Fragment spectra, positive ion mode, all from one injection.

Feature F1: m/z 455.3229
86.0965  999 = C5H12N+ / 227.1753  771 = C12H23N2O2+ / 199.1803  569 = C11H23N2O+ / 116.0706  396 = C5H10NO2+ / 229.1547  351 = C11H21N2O3+ / 70.0654  117 = C4H8N+ / 340.2599  90 = C18H34N3O3+ / 295.2391  29
Annotation?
C23H43N4O5+; most likely C23H42N4O5 as [M+H]+. No structure assigned. tR 3.4 min.

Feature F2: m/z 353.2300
353.2299  999 = C18H34NaO5+ (precursor) / 335.2194  109 = C18H32NaO4+ loss of H2O / 237.1097  20 = C11H18NaO4+ / 335.1834  9 / 295.1521  7 = C14H24NaO5+ loss of C4H10 / 70.0653  6 / 163.0586  6 / 93.0698  5 = C7H9+ / 162.0545  5
Best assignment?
C18H34NaO5+; most likely C18H34O5 as [M+Na]+. No structure assigned. tR 3.4 min.

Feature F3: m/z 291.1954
291.1953  999 = C18H27O3+ (precursor) / 163.1115  452 = C11H15O+ / 205.1222  374 = C13H17O2+ loss of C5H10O / 273.1844  342 = C18H25O2+ loss of H2O / 123.0803  218 = C8H11O+ / 119.0857  187 = C9H11+ / 149.0962  174 = C10H13O+ / 125.0958  172 = C8H13O+ / 99.0441  170 = C5H7O2+ / 145.1011  159 = C11H13+ / 107.0856  155 = C8H11+ / 109.0651  152 = C7H9O+ / 93.0700  144 = C7H9+ / 95.0855  136 = C7H11+ / 187.1117  135 = C13H15O+ / 135.0807  129 = C9H11O+ / 165.0912  120 = C10H13O2+ / 189.1269  119 = C13H17O+
Annotation?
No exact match. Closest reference: Isopetasol, CC(C)=C1CC2(C)C(=CC1=O)CCC(O)C2C ([M+H]+ 235.1693), shifted by +56.0262 (+C3H4O). That gives C18H26O3 ([M+H]+). The link is tentative. tR 3.4 min.

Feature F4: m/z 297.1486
133.0647  999 = C9H9O+ / 107.0491  436 = C7H7O+ / 237.0909  94 = C16H13O2+ loss of C3H8O / 279.1360  89 / 105.0699  67 = C8H9+ / 191.1065  58 = C12H15O2+ / 99.0804  42 = C6H11O+ / 223.0754  42 = C15H11O2+ loss of C4H10O / 177.0911  41 = C11H13O2+ / 211.0754  41 = C14H11O2+ loss of C5H10O / 261.1267  31 / 159.0807  21
What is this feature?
Composition C19H21O3+; not identified further. tR 3.4 min.

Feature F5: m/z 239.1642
221.1533  999 = C14H21O2+ loss of H2O / 239.1628  756 = C14H23O3+ (precursor) / 119.0856  730 = C9H11+ / 95.0856  576 = C7H11+ / 193.1585  561 = C13H21O+ loss of CH2O2 / 67.0546  494 = C5H7+ / 137.0961  477 = C9H13O+ / 95.0492  476 = C6H7O+ / 123.0804  466 = C8H11O+ / 133.1010  464 = C10H13+ / 175.1479  435 = C13H19+ loss of CH2O2 + H2O / 177.1272  426 = C12H17O+ loss of C2H6O2 / 93.0699  423 = C7H9+ / 109.0647  379 = C7H9O+ / 203.1428  361 = C14H19O+ loss of 2 H2O / 105.0695  353 = C8H9+ / 109.1012  347 = C8H13+ / 71.0858  336 = C5H11+
What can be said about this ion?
Composition C14H23O3+; not identified further. tR 3.4 min.

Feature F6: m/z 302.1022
256.0959  999 = C15H14NO3+ loss of CH2O2 / 302.1024  516 = C16H16NO5+ (precursor) / 228.1020  222 = C14H14NO2+ loss of C2H2O3 / 214.0861  148 = C13H12NO2+ loss of C3H4O3 / 284.0911  146 = C16H14NO4+ loss of H2O / 188.0903  97 / 142.0863  91 / 256.1166  91 / 132.0292  81 = C4H6NO4+ / 200.1070  78 = C13H14NO+ / 242.0806  78 = C14H12NO3+ loss of C2H4O2 / 162.0545  70 = C9H8NO2+ / 256.1884  54 / 186.0913  52 = C12H12NO+ / 210.0920  44 = C14H12NO+ loss of C2H4O4 / 136.0756  35 / 188.0693  34 / 134.0586  32
Which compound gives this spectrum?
Composition C16H16NO5+; not identified further. tR 3.5 min.

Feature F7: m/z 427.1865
177.0546  999 = C10H9O3+ / 265.1548  323 = C14H21N2O3+ / 163.0390  228 = C9H7O3+ / 145.0284  216 = C9H5O2+ / 251.1393  141 = C13H19N2O3+ / 70.0654  109 = C4H8N+ / 243.1703  85 / 89.1074  75 = C4H13N2+ / 248.1284  56 = C14H18NO3+ / 72.0811  50 = C4H10N+ / 234.1115  28 / 117.0335  23 / 86.0964  22
Which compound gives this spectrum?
C23H27N2O6+; most likely C23H26N2O6 as [M+H]+. No structure assigned. tR 3.5 min.
Structure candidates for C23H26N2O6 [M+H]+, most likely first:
- COc1cc(C=CC(=O)NCCCCNC(=O)C=Cc2ccc(O)c(O)c2)ccc1O (in silico) (20%)
- not listed (80%)

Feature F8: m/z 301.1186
255.1128  999 = C15H15N2O2+ loss of CH2O2 / 241.0975  152 = C14H13N2O2+ loss of C2H4O2 / 227.1177  137 = C14H15N2O+ loss of C2H2O3 / 283.1075  130 = C16H15N2O3+ loss of H2O / 301.1146  109 / 227.0827  88 / 240.0887  64 / 226.0742  47 / 210.0910  45 = C14H12NO+ loss of C2H5NO3 / 229.0971  26 / 130.0649  25 / 95.0855  24 / 93.0698  23 / 268.0848  23 / 242.1050  23 / 257.1273  23 / 121.0646  21
Which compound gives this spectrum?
C16H17N2O4+; most likely C16H16N2O4 as [M+H]+. No structure assigned. tR 3.5 min.
Structure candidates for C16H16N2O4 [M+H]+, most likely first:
- C=CC1=C(C)C(=CC2=C(C)C(=CCC(=O)O)C(=O)N2)NC1=O (in silico) (5%)
- C=CC1=C(C)C(=O)NC1=CC1=C(C)C(=CCC(=O)O)C(=O)N1 (in silico) (5%)
- not listed (90%)

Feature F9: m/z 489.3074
86.0965  999 = C5H12N+ / 233.1650  791 = C14H21N2O+ / 261.1598  744 = C15H21N2O2+ / 120.0808  467 = C8H10N+ / 116.0706  398 = C5H10NO2+ / 229.1549  272 = C11H21N2O3+ / 374.2437  62 = C21H32N3O3+ / 70.0655  59 = C4H8N+ / 217.1369  33 / 69.0702  29 / 329.2232  25 / 245.1324  20
Annotation?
C26H41N4O5+; most likely C26H40N4O5 as [M+H]+. No structure assigned. tR 3.5 min.
Structure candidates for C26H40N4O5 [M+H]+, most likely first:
- CCC(C)C(N)C(=O)NC(Cc1ccccc1)C(=O)NC(C(=O)N1CCCC1C(=O)O)C(C)CC (in silico) (9%)
- CCC(C)C(N)C(=O)NC(Cc1ccccc1)C(=O)NC(CC(C)C)C(=O)N1CCCC1C(=O)O (in silico) (3%)
- CCC(C)C(NC(=O)C(Cc1ccccc1)NC(=O)C(N)CC(C)C)C(=O)N1CCCC1C(=O)O (in silico) (3%)
- not listed (85%)

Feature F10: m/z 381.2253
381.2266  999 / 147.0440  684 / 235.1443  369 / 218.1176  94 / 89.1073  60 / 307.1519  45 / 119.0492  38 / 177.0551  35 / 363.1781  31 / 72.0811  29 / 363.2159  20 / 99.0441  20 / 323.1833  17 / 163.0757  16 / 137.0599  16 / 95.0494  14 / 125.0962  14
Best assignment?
No confident match or formula. tR 3.6 min.

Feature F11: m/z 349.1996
349.1992  999 = C20H29O5+ (precursor) / 331.1909  105 = C20H27O4+ loss of H2O / 99.0441  104 = C5H7O2+ / 109.0648  56 = C7H9O+ / 93.0700  52 = C7H9+ / 123.0802  51 = C8H11O+ / 135.0805  49 = C9H11O+ / 145.1012  47 = C11H13+ / 107.0854  46 = C8H11+ / 111.0804  45 = C7H11O+ / 205.1225  45 = C13H17O2+ / 165.0908  45 = C10H13O2+ / 149.0960  44 = C10H13O+ / 221.1168  43 = C13H17O3+ / 119.0858  43 = C9H11+ / 125.0962  38 = C8H13O+ / 71.0495  38 = C4H7O+ / 313.1799  37 = C20H25O3+ loss of 2 H2O
Which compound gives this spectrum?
Formula only (level 4): ion C20H29O5+; adduct uncertain. tR 3.6 min.

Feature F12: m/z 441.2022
177.0546  999 = C10H9O3+ / 265.1546  296 = C14H21N2O3+ / 145.0284  253 = C9H5O2+ / 248.1283  40 = C14H18NO3+ / 89.1074  36 / 72.0811  28 / 117.0335  24 = C8H5O+
What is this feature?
Tentative: Diferuloyl putrescine (C24H28N2O6, [M+H]+), C(=O)(C=Cc1ccc(O)c(OC)c1)NCCCCNC(=O)C=Cc1ccc(O)c(OC)c1, or a close isomer. tR 3.6 min.

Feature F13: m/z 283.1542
163.1117  999 = C11H15O+ / 227.1281  879 = C12H19O4+ loss of C3H4O / 135.1169  631 = C10H15+ / 241.0972  604 / 283.1526  545 = C15H23O5+ (precursor) / 265.1430  399 = C15H21O4+ loss of H2O / 95.0856  373 = C7H11+ / 145.1013  355 = C11H13+ / 99.0441  318 = C5H7O2+ / 107.0855  301 = C8H11+ / 93.0700  295 = C7H9+ / 247.1329  239 = C15H19O3+ loss of 2 H2O / 81.0699  221 = C6H9+ / 121.0284  215 = C7H5O2+ / 101.0599  209 = C5H9O2+ / 121.1012  207 = C9H13+ / 223.1327  204 = C13H19O3+ loss of C2H4O2 / 181.1223  194 = C11H17O2+
What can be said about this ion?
Composition C15H23O5+; not identified further. tR 3.6 min.

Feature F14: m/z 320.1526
126.0219  999 = C2H8NO3S+ / 81.0701  125 = C6H9+ / 149.1323  101 = C11H17+ / 93.0699  100 = C7H9+ / 320.1532  84 = C14H26NO5S+ (precursor) / 257.1002  76 / 67.0546  72 = C5H7+ / 159.1171  55 / 195.1383  53 = C12H19O2+ / 107.0857  53 = C8H11+ / 303.1054  46 / 135.1166  42 / 133.1014  41 / 121.1011  39 = C9H13+ / 177.1281  36 = C12H17O+ / 95.0856  36 = C7H11+ / 83.0858  32 = C6H11+ / 97.0648  28 = C6H9O+
Annotation?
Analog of FA 11:1 amide of taurine; mass difference +27.9949, +CO. Formula C14H25NO5S, [M+H]+. The link is tentative. tR 3.6 min.

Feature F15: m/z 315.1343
227.1180  999 = C14H15N2O+ loss of C3H4O3 / 269.1286  593 = C16H17N2O2+ loss of CH2O2 / 255.1134  573 = C15H15N2O2+ loss of C2H4O2 / 287.1390  475 = C16H19N2O3+ loss of CO / 178.0577  356 / 297.1230  316 = C17H17N2O3+ loss of H2O / 177.0545  304 = C10H9O3+ / 210.0915  258 = C14H12NO+ / 272.1159  233 = C15H16N2O3+• / 283.0964  216 / 121.0646  175 = C8H9O+ / 109.0649  146 = C7H9O+ / 253.1336  142 = C16H17N2O+ loss of CH2O3 / 125.0962  130 = C8H13O+ / 270.1124  119 = C16H16NO3+ loss of CH3NO / 146.0321  109 / 224.1070  109 = C15H14NO+ loss of C2H5NO3 / 97.1010  108 = C7H13+
What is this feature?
C17H19N2O4+; most likely C17H18N2O4 as [M+H]+. No structure assigned. tR 3.7 min.
Structure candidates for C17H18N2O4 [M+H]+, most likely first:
- C=CC1=C(C)C(=O)NC1=Cc1[nH]c(C=O)c(CCC(=O)O)c1C (18%)
- C=CC1=C(C)C(=Cc2[nH]c(C=O)c(CCC(=O)O)c2C)NC1=O (9%)
- not listed (73%)

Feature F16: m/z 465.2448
465.2480  999 = C23H38NaO8+ (precursor) / 251.1254  482 = C12H20NaO4+ / 151.0729  275 = C7H12NaO2+ / 195.0987  90 = C9H16NaO3+ / 281.1367  74 = C13H22NaO5+ / 447.2417  64 / 407.2048  60 = C20H32NaO7+ loss of C3H6O / 167.0672  48 = C7H12NaO3+ / 95.0850  47 = C7H11+ / 109.0651  47 = C7H9O+ / 70.0653  46 / 307.1536  44 = C17H23O5+ / 145.1022  44 / 141.0910  42 = C8H13O2+ / 237.1107  41 / 268.7386  39 / 361.0331  38 / 181.9884  38
Annotation?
C23H38NaO8+; most likely C23H38O8 as [M+Na]+. No structure assigned. tR 3.7 min.

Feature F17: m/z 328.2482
328.2473  999 = C18H34NO4+ (precursor) / 142.1227  922 = C8H16NO+ / 310.2369  863 = C18H32NO3+ loss of H2O / 292.2259  324 / 86.0602  270 = C4H8NO+ / 275.2000  172 = C18H27O2+ loss of 2 H2O + NH3 / 81.0700  168 = C6H9+ / 95.0855  147 = C7H11+ / 70.0654  138 = C4H8N+ / 125.0962  134 = C8H13O+ / 93.0699  134 = C7H9+ / 110.0964  131 = C7H12N+ / 137.0595  130 = C8H9O2+ / 121.1011  128 = C9H13+ / 135.1167  126 = C10H15+ / 107.0855  116 = C8H11+ / 139.1116  116 = C9H15O+ / 175.1485  111 = C13H19+
Which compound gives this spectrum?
Composition C18H34NO4+; not identified further. tR 3.7 min.

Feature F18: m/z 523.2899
70.0654  999 = C4H8N+ / 263.1389  848 = C14H19N2O3+ / 120.0807  270 = C8H10N+ / 86.0965  106 = C5H12N+ / 233.1647  105 = C14H21N2O+ / 261.1606  22
What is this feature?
Composition C29H39N4O5+; not identified further. tR 3.7 min.

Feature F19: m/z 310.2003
85.0285  999 = C4H5O2+ / 310.2027  545 = C17H28NO4+ (precursor) / 121.1012  148 = C9H13+ / 292.2267  143 / 81.0702  118 = C6H9+ / 93.0698  116 = C7H9+ / 196.1332  97 = C11H18NO2+ / 178.1226  82 = C11H16NO+ / 149.0597  79 = C9H9O2+ / 157.0497  70 = C7H9O4+ / 105.0698  66 = C8H9+ / 79.0543  64 = C6H7+ / 251.1277  64 = C14H19O4+ loss of C3H9N / 292.1945  63 / 149.0960  61 = C10H13O+ / 60.0812  58 = C3H10N+ / 107.0854  58 = C8H11+ / 131.0854  56 = C10H11+
Identity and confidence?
Level 3: CAR 10:3 | C17H27NO4 | [M+H]+. The chain is known only by its carbons and double bonds. tR 3.7 min.

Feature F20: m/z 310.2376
310.2374  999 = C18H32NO3+ (precursor) / 292.2270  573 = C18H30NO2+ loss of H2O / 85.0285  180 = C4H5O2+ / 138.1277  121 = C9H16N+ / 68.0498  28 = C4H6N+ / 264.2319  22 / 149.0961  21 / 109.1012  21 / 121.1011  19 / 93.0700  16 / 150.1277  16 / 67.0546  15 / 274.2160  15 / 79.0545  13 / 81.0702  12 / 179.1066  12
Best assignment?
Composition C18H32NO3+; not identified further. tR 3.8 min.

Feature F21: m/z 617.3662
263.1390  999 = C14H19N2O3+ / 70.0655  879 = C4H8N+ / 86.0965  683 = C5H12N+ / 214.1549  514 = C10H20N3O2+ / 355.2345  502 = C17H31N4O4+ / 242.1496  499 = C11H20N3O3+ / 197.1280  301 = C10H17N2O2+ / 196.1444  245 = C10H18N3O+ / 224.1393  184 = C11H18N3O2+ / 376.2215  170 / 225.1228  131 = C11H17N2O3+ / 129.0657  121 = C5H9N2O2+ / 338.2070  117 = C17H28N3O4+ / 84.0446  111 = C4H6NO+ / 292.1993  104 / 177.0542  65 = C10H9O3+ / 169.1332  58 = C9H17N2O+ / 337.2213  57 = C16H33O7+
What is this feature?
C31H49N6O7+; most likely C31H48N6O7 as [M+H]+. No structure assigned. Likely class: Polypeptides. tR 3.8 min.

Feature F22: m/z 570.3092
126.0219  999 = C2H8NO3S+ / 391.2630  186 = C27H35O2+ / 552.2979  149 = C29H46NO7S+ loss of H2O / 534.2883  139 = C29H44NO6S+ loss of 2 H2O / 409.2738  131 = C27H37O3+ / 427.2839  124 = C27H39O4+ / 373.2528  115 = C27H33O+ / 381.2790  110 = C26H37O2+ / 265.1591  108 = C19H21O+ / 184.0732  91 / 95.0855  89 = C7H11+ / 97.1012  73 = C7H13+ / 399.2885  73 = C26H39O3+ / 363.2689  73 = C26H35O+ / 128.0176  66 / 283.1687  64 = C19H23O2+ / 570.3087  58 = C29H48NO8S+ (precursor) / 249.1640  55 = C19H21+
Annotation?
Composition C29H48NO8S+; not identified further. tR 3.8 min.

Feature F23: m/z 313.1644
125.0961  999 = C8H13O+ / 189.1121  902 = C9H17O4+ / 125.0597  849 = C7H9O2+ / 97.1012  809 = C7H13+ / 97.0648  493 = C6H9O+ / 295.1537  480 = C16H23O5+ loss of H2O / 151.0389  409 = C8H7O3+ / 313.1626  308 = C16H25O6+ (precursor) / 81.0700  244 = C6H9+ / 107.0855  240 = C8H11+ / 83.0857  225 = C6H11+ / 79.0544  220 = C6H7+ / 55.0547  206 = C4H7+ / 143.0702  199 = C7H11O3+ / 137.0596  184 = C8H9O2+ / 277.1437  169 = C16H21O4+ loss of 2 H2O / 67.0546  167 = C5H7+ / 69.0702  146 = C5H9+
Annotation?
Composition C16H25O6+; not identified further. tR 3.8 min.

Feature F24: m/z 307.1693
107.0491  999 = C7H7O+ / 131.0491  664 = C9H7O+ / 173.0961  577 = C12H13O+ / 133.0647  380 = C9H9O+ / 187.1117  349 = C13H15O+ / 159.0805  346 = C11H11O+ / 307.1661  240 = C21H23O2+ (precursor) / 213.1274  235 = C15H17O+ loss of C6H6O / 147.0804  203 = C10H11O+ / 121.0648  108 = C8H9O+ / 189.1274  64 = C13H17O+ / 171.0802  42 = C12H11O+ / 161.0961  41 = C11H13O+ / 93.0700  38 / 157.0652  37 / 145.0650  37 / 289.1786  34 / 99.0441  33
Annotation?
Composition C21H23O2+; not identified further. tR 3.8 min.

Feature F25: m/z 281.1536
211.0753  999 = C14H11O2+ loss of C5H10 / 281.1526  650 = C19H21O2+ (precursor) / 197.0595  259 = C13H9O2+ loss of C6H12 / 225.0910  240 = C15H13O2+ loss of C4H8 / 263.2120  75 / 199.0753  74 = C13H11O2+ loss of C6H10 / 239.1067  68 = C16H15O2+ loss of C3H6 / 111.0440  67 = C6H7O2+ / 213.0910  57 = C14H13O2+ loss of C5H8 / 183.0806  41 = C13H11O+ loss of C6H10O / 263.1424  34 / 195.1015  32 / 81.0701  31 / 127.1118  29 / 207.0812  28 / 135.0803  24 / 133.0647  24 / 95.0862  22
What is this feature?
Composition C19H21O2+; not identified further. tR 3.9 min.

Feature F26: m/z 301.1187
255.1128  999 = C15H15N2O2+ loss of CH2O2 / 241.0972  878 = C14H13N2O2+ loss of C2H4O2 / 283.1078  498 = C16H15N2O3+ loss of H2O / 226.0737  220 = C13H10N2O2+• / 227.1179  176 = C14H15N2O+ loss of C2H2O3 / 229.0972  156 = C13H13N2O2+ loss of C3H4O2 / 240.0891  154 = C14H12N2O2+• / 301.1162  100 = C16H17N2O4+ (precursor) / 213.1023  70 = C13H13N2O+ loss of C3H4O3 / 210.0913  47 = C14H12NO+ loss of C2H5NO3 / 55.0184  40 / 212.0910  39 / 124.0518  32 / 227.0813  28 / 257.1282  25 / 93.0700  22
What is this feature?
C16H17N2O4+; most likely C16H16N2O4 as [M+H]+. No structure assigned. tR 3.9 min.
Structure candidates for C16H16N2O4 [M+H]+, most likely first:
- C=CC1=C(C)C(=CC2=NC(=O)C(CCC(=O)O)=C2C)NC1=O (16%)
- not listed (84%)

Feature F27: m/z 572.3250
126.0219  999 = C2H8NO3S+ / 536.3030  171 = C29H46NO6S+ loss of 2 H2O / 159.1168  109 = C12H15+ / 251.1795  103 = C19H23+ / 393.2784  102 = C27H37O2+ / 411.2894  99 = C27H39O3+ / 267.1744  98 = C19H23O+ / 209.1326  87 = C16H17+ / 95.0855  86 = C7H11+ / 518.2927  84 = C29H44NO5S+ loss of 3 H2O / 86.0964  68 = C5H12N+ / 375.2671  67 = C27H35O+ / 201.1244  65 / 133.1009  64 = C10H13+ / 554.3174  63 / 157.1010  59 = C12H13+ / 285.1858  58 = C19H25O2+ / 145.1012  54 = C11H13+
What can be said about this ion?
Composition C29H50NO8S+; not identified further. tR 3.9 min.

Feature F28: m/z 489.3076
86.0965  999 = C5H12N+ / 261.1599  819 = C15H21N2O2+ / 233.1649  734 = C14H21N2O+ / 242.1287  666 = C14H16N3O+ / 120.0807  464 = C8H10N+ / 116.0706  413 = C5H10NO2+ / 70.0653  403 = C4H8N+ / 229.1552  290 = C11H21N2O3+ / 136.0755  140 = C8H10NO+ / 313.0682  89 / 93.0697  81 = C7H9+ / 125.0961  79 = C8H13O+ / 233.1299  74 / 109.1011  66 = C8H13+ / 127.1121  65 = C8H15O+ / 121.1015  51 = C9H13+ / 148.9856  50 / 107.0854  47 = C8H11+
What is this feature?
C26H41N4O5+; most likely C26H40N4O5 as [M+H]+. No structure assigned. Likely class: Polypeptides. tR 3.9 min.
Structure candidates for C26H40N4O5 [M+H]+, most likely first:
- CCC(C)C(N)C(=O)NC(Cc1ccccc1)C(=O)NC(C(=O)N1CCCC1C(=O)O)C(C)CC (in silico) (9%)
- CCC(C)C(N)C(=O)NC(Cc1ccccc1)C(=O)NC(CC(C)C)C(=O)N1CCCC1C(=O)O (in silico) (3%)
- CCC(C)C(NC(=O)C(Cc1ccccc1)NC(=O)C(N)CC(C)C)C(=O)N1CCCC1C(=O)O (in silico) (3%)
- not listed (85%)

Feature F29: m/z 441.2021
177.0546  999 = C10H9O3+ feruloyl acylium / 265.1547  253 = C14H21N2O3+ (*NCCCCNC(=O)C=Cc1ccc(O)c(OC)c1) / 145.0284  217 = C9H5O2+ / 248.1283  34 = C14H18NO3+ (*CCCCNC(=O)C=Cc1ccc(O)c(OC)c1) / 441.2055  26 = C24H29N2O6+ (precursor)
What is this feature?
Neutral formula C24H28N2O6 ([M+H]+); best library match Diferuloyl putrescine, SMILES COc1cc(C=CC(=O)NCCCCNC(=O)C=Cc2ccc(O)c(OC)c2)ccc1O. tR 4.0 min.

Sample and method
Source given for the study: environmental samples
MS platform: Q Exactive
Preparation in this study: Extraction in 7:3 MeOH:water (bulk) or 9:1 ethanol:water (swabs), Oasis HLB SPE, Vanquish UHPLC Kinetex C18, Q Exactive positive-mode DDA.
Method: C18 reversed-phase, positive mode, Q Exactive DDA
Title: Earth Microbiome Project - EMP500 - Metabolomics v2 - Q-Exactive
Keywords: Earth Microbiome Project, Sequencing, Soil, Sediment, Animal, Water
